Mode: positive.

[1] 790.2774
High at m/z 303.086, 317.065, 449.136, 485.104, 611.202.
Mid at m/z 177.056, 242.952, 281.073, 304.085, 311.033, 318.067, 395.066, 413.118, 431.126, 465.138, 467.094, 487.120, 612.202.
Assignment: Composition C34H48NO20+; not identified further. Observed at 134 s.
Annotated peaks: 612.202 C20H38NO20+ | 611.202 C21H39O20+ | 485.104 C16H23NO16+• | 413.118 C29H17O3+ | 317.065 C16H13O7+ | 303.086 C16H15O6+

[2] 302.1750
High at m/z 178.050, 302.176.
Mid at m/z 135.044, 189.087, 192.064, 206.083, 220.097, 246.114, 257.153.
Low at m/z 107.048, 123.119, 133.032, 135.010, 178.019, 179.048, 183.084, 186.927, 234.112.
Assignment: C18H24NO3+; most likely C18H23NO3 as [M+H]+. No structure assigned. Observed at 404 s.
Annotated peaks: 302.176 precursor | 220.097 C12H14NO3+ (loss of C6H10) | 178.050 C9H8NO3+ | 135.044 C8H7O2+

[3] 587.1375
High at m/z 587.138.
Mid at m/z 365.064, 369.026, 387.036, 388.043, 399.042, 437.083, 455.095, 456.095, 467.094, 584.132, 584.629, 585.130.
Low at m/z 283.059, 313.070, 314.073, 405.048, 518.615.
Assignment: C26H28NaO14+; most likely C26H28O14 as [M+Na]+. No structure assigned. Observed at 137 s.
Annotated peaks: 587.138 precursor | 467.094 C22H20NaO10+ | 455.095 C21H20NaO10+ | 405.048 C18H13O11+ | 388.043 C18H12O10+• | 387.036 C18H11O10+ | 365.064 C18H14NaO7+ | 283.059 C14H12NaO5+

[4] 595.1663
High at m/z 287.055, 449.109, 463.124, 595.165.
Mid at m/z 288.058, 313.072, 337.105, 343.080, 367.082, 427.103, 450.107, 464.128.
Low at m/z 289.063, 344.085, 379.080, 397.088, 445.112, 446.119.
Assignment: Tentative: kaempferol-3-O-rutinoside (C27H30O15, [M+H]+), CC1OC(OCC2OC(Oc3c(-c4ccc(O)cc4)oc4cc(O)cc(O)c4c3=O)C(O)C(O)C2O)C(O)C(O)C1O, or a close isomer. Class: Phenylpropanoids and polyketides / Flavonoids. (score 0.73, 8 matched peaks). Observed at 147 s.
Annotated peaks: 595.165 precursor | 463.124 C22H23O11+ | 449.109 C21H21O11+ | 287.055 C15H11O6+

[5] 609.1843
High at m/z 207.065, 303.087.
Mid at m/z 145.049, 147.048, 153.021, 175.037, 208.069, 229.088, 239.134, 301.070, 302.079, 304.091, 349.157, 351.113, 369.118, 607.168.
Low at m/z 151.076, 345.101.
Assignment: Composition C28H33O15+; not identified further. Observed at 202 s.
Annotated peaks: 369.118 C17H21O9+ | 351.113 C10H23O13+ | 303.087 C16H15O6+ | 207.065 C11H11O4+ | 151.076 C9H11O2+ | 145.049 C6H9O4+

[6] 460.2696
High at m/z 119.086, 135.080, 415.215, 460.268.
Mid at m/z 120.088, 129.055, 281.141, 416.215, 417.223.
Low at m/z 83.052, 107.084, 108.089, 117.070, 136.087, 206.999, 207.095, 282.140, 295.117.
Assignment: Not annotated. Observed at 367 s.

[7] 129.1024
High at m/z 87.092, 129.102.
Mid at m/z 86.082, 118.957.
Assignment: C6H13N2O+; most likely C6H12N2O as [M+H]+. No structure assigned. Observed at 874 s.
Possible structures for C6H12N2O [M+H]+ (probability): 0.22 1-Acetylpiperazine, CC(=O)N1CCNCC1 | 0.78 something else
Annotated peaks: 129.102 precursor | 87.092 C4H11N2+ (loss of C2H2O)

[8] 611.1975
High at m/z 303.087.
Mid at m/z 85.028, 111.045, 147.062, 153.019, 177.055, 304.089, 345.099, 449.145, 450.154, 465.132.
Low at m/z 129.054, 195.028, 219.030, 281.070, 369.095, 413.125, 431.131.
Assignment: Composition C28H35O15+; not identified further. Likely class: Flavonoids. Observed at 134 s.
Annotated peaks: 449.145 C22H25O10+ | 413.125 C22H21O8+ | 345.099 C18H17O7+ | 303.087 C16H15O6+ | 177.055 C10H9O3+ | 153.019 C7H5O4+ | 129.054 C6H9O3+ | 111.045 C6H7O2+ | 85.028 C4H5O2+

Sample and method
Organism or sample type: Citrus sinensis
Mass spectrometer: maXis 4G
Preparation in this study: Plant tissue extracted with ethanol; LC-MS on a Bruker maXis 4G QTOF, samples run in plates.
Sample metadata: material: Leaf; health: Unclassified; hlb disease rating: 2; strain: Valencia; genotype: rootstock: Swingle
Dataset: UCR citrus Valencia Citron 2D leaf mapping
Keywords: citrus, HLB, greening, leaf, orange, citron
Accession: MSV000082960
